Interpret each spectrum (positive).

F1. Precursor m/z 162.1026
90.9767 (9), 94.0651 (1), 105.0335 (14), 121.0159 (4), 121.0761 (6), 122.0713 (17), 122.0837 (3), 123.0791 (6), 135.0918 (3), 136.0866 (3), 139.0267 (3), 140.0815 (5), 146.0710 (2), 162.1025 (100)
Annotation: Composition C9H12N3+; not identified further. Elutes at 6.8 min.
Assigned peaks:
162.1025 C9H12N3+ precursor
146.0710 C8H8N3+ (loss of CH4)
136.0866 C7H10N3+ (loss of C2H2)
135.0918 C8H11N2+ (loss of HCN)
122.0837 C7H10N2+•
122.0713 C6H8N3+ (loss of C3H4)
121.0761 C7H9N2+ (loss of C2H3N)
94.0651 C6H8N+ (loss of C3H4N2)

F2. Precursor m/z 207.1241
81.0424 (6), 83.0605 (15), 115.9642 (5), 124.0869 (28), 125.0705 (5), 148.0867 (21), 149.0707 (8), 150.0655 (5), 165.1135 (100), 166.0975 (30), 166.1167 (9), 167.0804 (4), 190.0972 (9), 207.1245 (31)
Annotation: Likely formula C10H14N4O ([M+H]+, ion C10H15N4O+). Elutes at 6.9 min.
Assigned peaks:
207.1245 C10H15N4O+ precursor
190.0972 C10H12N3O+ (loss of NH3)
166.0975 C8H12N3O+ (loss of C2H3N)
165.1135 C8H13N4+ (loss of C2H2O)
150.0655 C7H8N3O+ (loss of C3H7N)
149.0707 C8H9N2O+ (loss of C2H6N2)
148.0867 C8H10N3+ (loss of C2H5NO)
125.0705 C6H9N2O+ (loss of C4H6N2)
124.0869 C6H10N3+ (loss of C4H5NO)
83.0605 C4H7N2+

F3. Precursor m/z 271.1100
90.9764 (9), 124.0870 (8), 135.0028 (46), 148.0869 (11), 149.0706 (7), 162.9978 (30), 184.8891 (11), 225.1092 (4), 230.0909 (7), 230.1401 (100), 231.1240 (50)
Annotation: No confident match or formula. Elutes at 7.0 min.

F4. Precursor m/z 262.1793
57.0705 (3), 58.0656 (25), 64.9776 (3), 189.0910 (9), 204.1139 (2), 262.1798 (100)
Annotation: Composition C16H24NO2+; not identified further. Elutes at 6.7 min.
Assigned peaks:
262.1798 C16H24NO2+ precursor
189.0910 C12H13O2+ (loss of C4H11N)
58.0656 C3H8N+
57.0705 C4H9+
Candidates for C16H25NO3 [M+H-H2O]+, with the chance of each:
0.30 Axomadol, COc1cccc(C2(O)CC(O)CCC2CN(C)C)c1
0.70 none of these

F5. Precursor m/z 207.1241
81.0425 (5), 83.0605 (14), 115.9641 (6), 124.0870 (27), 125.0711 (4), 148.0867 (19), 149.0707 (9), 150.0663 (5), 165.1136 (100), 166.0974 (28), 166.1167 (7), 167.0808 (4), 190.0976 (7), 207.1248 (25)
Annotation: Composition C10H15N4O+; not identified further. Elutes at 6.7 min.
Assigned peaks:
207.1248 C10H15N4O+ precursor
190.0976 C10H12N3O+ (loss of NH3)
166.0974 C8H12N3O+ (loss of C2H3N)
165.1136 C8H13N4+ (loss of C2H2O)
150.0663 C7H8N3O+ (loss of C3H7N)
149.0707 C8H9N2O+ (loss of C2H6N2)
148.0867 C8H10N3+ (loss of C2H5NO)
125.0711 C6H9N2O+ (loss of C4H6N2)
124.0870 C6H10N3+ (loss of C4H5NO)
83.0605 C4H7N2+

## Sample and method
Organism or sample type: Homo sapiens
MS platform: Q Exactive
Method: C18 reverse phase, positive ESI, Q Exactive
Time: day 1
Material: arm skin swab
Extract: ethanol-water (9:1)
MassIVE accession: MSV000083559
